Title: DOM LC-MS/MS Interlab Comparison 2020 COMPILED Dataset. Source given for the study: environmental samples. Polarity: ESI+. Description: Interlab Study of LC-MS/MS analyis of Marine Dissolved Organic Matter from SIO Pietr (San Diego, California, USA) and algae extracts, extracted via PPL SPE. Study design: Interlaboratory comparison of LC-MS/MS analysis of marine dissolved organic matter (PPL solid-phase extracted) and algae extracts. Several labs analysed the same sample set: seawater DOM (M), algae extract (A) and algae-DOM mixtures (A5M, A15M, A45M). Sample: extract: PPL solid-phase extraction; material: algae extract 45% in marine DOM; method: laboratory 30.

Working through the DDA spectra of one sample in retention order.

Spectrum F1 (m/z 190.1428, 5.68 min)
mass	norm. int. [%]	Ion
95.085	100.0	C7H11+ (loss of C2H9NO3)
123.080	25.0	C8H11O+ (loss of CH9NO2)
141.090	14.0	C8H13O2+ (loss of CH7NO)
159.101	22.7	C8H15O3+ (loss of CH5N)
173.116	4.1	C9H17O3+ (loss of NH3)
Which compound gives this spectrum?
Composition C9H20NO3+; not identified further. Estimated probability 1.00.

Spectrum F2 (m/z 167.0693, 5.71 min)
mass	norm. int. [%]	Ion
55.018	24.8	C3H3O+ (loss of C6H8O2)
55.054	4.4	C4H7+ (loss of C5H4O3)
83.085	21.4	C6H11+ (loss of C3O3)
84.959	27.9
93.069	16.3	C7H9+ (loss of C2H2O3)
111.043	7.0	C6H7O2+ (loss of C3H4O)
111.080	50.8	C7H11O+ (loss of C2O2)
121.064	8.1	C8H9O+ (loss of CH2O2)
139.075	100.0	C8H11O2+ (loss of CO)
167.069	21.6	C9H11O3+ precursor
Identity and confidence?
Composition C9H11O3+; not identified further. Estimated probability 1.00.

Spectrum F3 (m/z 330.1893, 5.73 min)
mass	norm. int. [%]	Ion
109.064	47.7	C7H9O+
153.054	19.8	C8H9O3+ (loss of C8H19NO3)
165.090	61.5	C10H13O2+ (loss of C6H15NO4)
167.069	29.2	C9H11O3+ (loss of C7H17NO3)
200.090	12.3	C9H14NO4+ (loss of C7H14O2)
203.105	18.1	C13H15O2+ (loss of C3H13NO4)
217.121	16.8	C14H17O2+ (loss of C2H11NO4)
227.106	21.8	C15H15O2+ (loss of CH13NO4)
245.116	84.0	C15H17O3+ (loss of CH11NO3)
263.126	100.0	C15H19O4+ (loss of CH9NO2)
277.142	31.4	C16H21O4+ (loss of 2 H2O + NH3)
281.136	16.4	C15H21O5+ (loss of CH7NO)
295.152	41.8	C16H23O5+ (loss of H2O + NH3)
313.162	15.5	C16H25O6+ (loss of NH3)
Annotation?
Likely formula C16H24O6 ([M+NH4]+, ion C16H28NO6+). Estimated probability 0.99.

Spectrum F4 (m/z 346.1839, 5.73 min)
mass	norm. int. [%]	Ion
60.044	44.7
111.044	30.9	C6H7O2+
122.059	76.0
201.090	38.7	C13H13O2+ (loss of C3H15NO5)
219.100	48.6	C13H15O3+ (loss of C3H13NO4)
233.116	49.4	C14H17O3+ (loss of C2H11NO4)
247.095	52.8	C14H15O4+ (loss of C2H13NO3)
251.126	32.0	C14H19O4+ (loss of C2H9NO3)
261.111	41.9	C15H17O4+ (loss of CH11NO3)
279.122	100.0	C15H19O5+ (loss of CH9NO2)
293.137	67.2	C16H21O5+ (loss of 2 H2O + NH3)
297.132	42.0	C15H21O6+ (loss of CH7NO)
311.148	75.3	C16H23O6+ (loss of H2O + NH3)
328.155	34.3
Which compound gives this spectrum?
Composition C16H28NO7+; not identified further. Estimated probability 0.96.

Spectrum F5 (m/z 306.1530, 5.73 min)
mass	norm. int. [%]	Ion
97.064	54.6	C6H9O+
101.059	13.8	C5H9O2+
111.043	22.4	C6H7O2+ (loss of C7H17NO5)
125.059	66.1	C7H9O2+ (loss of C6H15NO5)
143.070	5.4	C7H11O3+ (loss of C6H13NO4)
153.054	72.1	C8H9O3+ (loss of C5H15NO4)
157.085	100.0	C8H13O3+ (loss of C5H11NO4)
171.064	6.9	C8H11O4+ (loss of C5H13NO3)
185.080	52.4	C9H13O4+ (loss of C4H11NO3)
246.111	4.9
257.101	5.4	C12H17O6+ (loss of CH7NO)
274.107	6.5
288.124	5.1
Which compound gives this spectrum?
Likely formula C13H20O7 ([M+NH4]+, ion C13H24NO7+). Estimated probability 0.96.
